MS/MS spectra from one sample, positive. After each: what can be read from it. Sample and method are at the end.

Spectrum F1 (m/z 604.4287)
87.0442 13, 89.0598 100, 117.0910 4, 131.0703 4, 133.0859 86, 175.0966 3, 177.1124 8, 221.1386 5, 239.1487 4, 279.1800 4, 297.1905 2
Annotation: Peaks explained: 133.0859 C6H13O3+, 89.0598 C4H9O2+, 87.0442 C4H7O2+. C28H62NO12+; most likely C28H58O12 as [M+NH4]+. No structure assigned. Estimated probability 0.93. Observed at 4.0 min.
Ranked candidates for C28H58O12 [M+NH4]+: CC(CO)OCC(C)OCC(C)OCC(C)OCC(C)OCC(C)OCCOCCOCCOCCOCCO (in silico): 0.09; CC(O)COC(C)COC(C)COC(C)COC(C)COC(C)COCCOCCOCCOCCOCCO (in silico): 0.04; something else: 0.87

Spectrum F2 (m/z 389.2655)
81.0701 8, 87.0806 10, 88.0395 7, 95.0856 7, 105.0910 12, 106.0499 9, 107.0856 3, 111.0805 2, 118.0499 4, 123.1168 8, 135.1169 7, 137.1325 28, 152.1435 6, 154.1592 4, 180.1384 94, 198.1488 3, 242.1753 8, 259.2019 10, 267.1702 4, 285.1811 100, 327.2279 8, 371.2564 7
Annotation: Fragment formulas: 285.1811 C14H25N2O4+, 180.1384 C11H18NO+, 137.1325 C10H17+, 105.0910 C5H13O2+. Tentative composition C19H37N2O6+. Estimated probability 0.63. Observed at 4.0 min.

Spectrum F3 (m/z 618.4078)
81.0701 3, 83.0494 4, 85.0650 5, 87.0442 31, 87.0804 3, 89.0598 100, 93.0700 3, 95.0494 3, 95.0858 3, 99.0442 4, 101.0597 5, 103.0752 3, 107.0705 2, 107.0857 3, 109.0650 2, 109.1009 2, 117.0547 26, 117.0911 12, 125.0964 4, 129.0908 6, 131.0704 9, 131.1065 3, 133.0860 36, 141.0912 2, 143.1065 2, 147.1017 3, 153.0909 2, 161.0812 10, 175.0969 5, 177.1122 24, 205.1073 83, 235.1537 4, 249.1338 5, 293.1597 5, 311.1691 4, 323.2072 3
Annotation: Assigned ions: 205.1073 C9H17O5+, 133.0860 C6H13O3+, 89.0598 C4H9O2+. C28H60NO13+; most likely C28H56O13 as [M+NH4]+. No structure assigned. Estimated probability 0.99. Observed at 4.2 min.
Ranked candidates for C28H56O13 [M+NH4]+: COCCOCCOCCOCCOCCOCCOCCOCCOCCOCCOCCC(=O)OC(C)(C)C: 0.07; CCOC(=O)CCOCCOCCOCCOCCOCCOCCOCCOCCOCCOCCOC(C)C: 0.03; something else: 0.90

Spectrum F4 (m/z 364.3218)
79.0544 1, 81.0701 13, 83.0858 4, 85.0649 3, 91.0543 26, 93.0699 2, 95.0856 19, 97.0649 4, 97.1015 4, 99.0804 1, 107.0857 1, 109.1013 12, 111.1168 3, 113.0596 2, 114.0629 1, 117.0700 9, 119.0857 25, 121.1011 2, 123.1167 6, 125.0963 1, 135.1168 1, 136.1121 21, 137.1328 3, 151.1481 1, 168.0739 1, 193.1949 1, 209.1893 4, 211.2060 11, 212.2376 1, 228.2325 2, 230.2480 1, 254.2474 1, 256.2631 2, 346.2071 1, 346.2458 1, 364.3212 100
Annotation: Fragment formulas: 136.1121 C9H14N+, 119.0857 C9H11+, 109.1013 C8H13+, 95.0856 C7H11+, 91.0543 C7H7+, 81.0701 C6H9+. Tentative composition C23H42NO2+. Estimated probability 0.65. Observed at 4.4 min.

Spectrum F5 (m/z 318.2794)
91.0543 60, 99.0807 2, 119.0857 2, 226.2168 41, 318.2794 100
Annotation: Assigned ions: 226.2168 C14H28NO+, 91.0543 C7H7+. Ion formula C21H36NO+; adduct and structure open. Estimated probability 1.00. Observed at 4.5 min.

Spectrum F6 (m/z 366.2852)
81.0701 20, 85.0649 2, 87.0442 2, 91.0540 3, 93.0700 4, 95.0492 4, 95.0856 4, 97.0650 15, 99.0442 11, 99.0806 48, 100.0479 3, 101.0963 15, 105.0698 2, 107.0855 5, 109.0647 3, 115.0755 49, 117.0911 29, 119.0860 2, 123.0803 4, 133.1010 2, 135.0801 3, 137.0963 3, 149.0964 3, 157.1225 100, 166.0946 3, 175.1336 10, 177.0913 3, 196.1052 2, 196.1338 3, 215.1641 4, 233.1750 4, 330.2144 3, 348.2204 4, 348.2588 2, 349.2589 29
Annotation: Peaks explained: 157.1225 C9H17O2+, 115.0755 C6H11O2+, 99.0806 C6H11O+. C18H40NO6+; most likely C18H36O6 as [M+NH4]+. No structure assigned. Estimated probability 0.91. Observed at 4.6 min.
Ranked candidates for C18H36O6 [M+NH4]+: CC1COC(C)COC(C)COC(C)COC(C)COC(C)CO1: 0.07; 1,5,9,13,17,21-hexaoxacyclotetracosane, C1COCCCOCCCOCCCOCCCOCCCOC1: 0.04; C=CCOCC(C)OCC(C)OCC(C)OCC(C)OCC(C)O: 0.04; something else: 0.85

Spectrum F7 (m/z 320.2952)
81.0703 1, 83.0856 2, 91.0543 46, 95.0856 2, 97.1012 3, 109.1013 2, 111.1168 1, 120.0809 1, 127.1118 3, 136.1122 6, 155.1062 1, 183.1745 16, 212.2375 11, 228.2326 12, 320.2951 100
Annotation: Fragments: 228.2326 C14H30NO+, 183.1745 C12H23O+, 91.0543 C7H7+. C21H38NO+; most likely C21H38NO as [M]+. No structure assigned. Estimated probability 0.71. Observed at 4.6 min.

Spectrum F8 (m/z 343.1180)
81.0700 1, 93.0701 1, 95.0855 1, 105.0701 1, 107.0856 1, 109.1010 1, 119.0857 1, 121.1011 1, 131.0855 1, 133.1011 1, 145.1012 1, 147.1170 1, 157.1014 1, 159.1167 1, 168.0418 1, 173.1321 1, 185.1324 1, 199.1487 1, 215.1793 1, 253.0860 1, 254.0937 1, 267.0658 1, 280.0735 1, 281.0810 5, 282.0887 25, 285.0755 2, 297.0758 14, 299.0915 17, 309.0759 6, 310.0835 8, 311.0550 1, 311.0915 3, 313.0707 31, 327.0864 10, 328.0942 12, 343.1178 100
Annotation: Fragments: 327.0864 C18H15O6+, 313.0707 C17H13O6+, 299.0915 C17H15O5+, 297.0758 C17H13O5+. Scutellarein tetramethyl ether, COc1ccc(-c2cc(=O)c3c(OC)c(OC)c(OC)cc3o2)cc1 or a close isomer (C19H18O6, [M+H]+). Estimated probability 0.97. Observed at 4.7 min.
Ranked candidates for C19H18O6 [M+H]+: Scutellarein tetramethyl ether, COc1ccc(-c2cc(=O)c3c(OC)c(OC)c(OC)cc3o2)cc1: 0.39; 2-(4-hydroxy-3-methylphenyl)-5,6,7-trimethoxychromen-4-one, COc1cc2oc(-c3ccc(O)c(C)c3)cc(=O)c2c(OC)c1OC: 0.03; something else: 0.58

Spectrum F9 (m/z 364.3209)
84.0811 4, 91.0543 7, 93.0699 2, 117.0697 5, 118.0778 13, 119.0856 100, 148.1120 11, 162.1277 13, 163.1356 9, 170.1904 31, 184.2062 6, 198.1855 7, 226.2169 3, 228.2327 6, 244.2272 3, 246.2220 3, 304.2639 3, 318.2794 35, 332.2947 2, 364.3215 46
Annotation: Peaks explained: 318.2794 C21H36NO+, 119.0856 C9H11+. Ion formula C23H42NO2+; adduct and structure open. Estimated probability 0.99. Observed at 4.9 min.

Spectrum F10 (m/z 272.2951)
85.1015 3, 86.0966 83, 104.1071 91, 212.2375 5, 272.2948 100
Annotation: Assigned ions: 212.2375 C14H30N+, 104.1071 C5H14NO+, 86.0966 C5H12N+. Ion formula C17H38NO+; adduct and structure open. Estimated probability 1.00. Observed at 4.9 min.

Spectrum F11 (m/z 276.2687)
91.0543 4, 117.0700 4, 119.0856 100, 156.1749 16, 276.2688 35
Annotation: Main product ions: 156.1749 C10H22N+, 119.0856 C9H11+. Ion formula C19H34N+; adduct and structure open. Estimated probability 1.00. Observed at 4.9 min.

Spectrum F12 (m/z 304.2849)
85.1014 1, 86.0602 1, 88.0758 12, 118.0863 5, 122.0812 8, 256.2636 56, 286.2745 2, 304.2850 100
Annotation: Peaks explained: 256.2636 C16H34NO+, 88.0758 C4H10NO+. Ion formula C17H38NO3+; adduct and structure open. Estimated probability 1.00. Observed at 5.1 min.

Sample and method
Species named by the depositors: Homo sapiens
Instrument: Q Exactive
Setting: house
Material: surface swab
Extract: ethanol
Data set: Homechem LCMS data
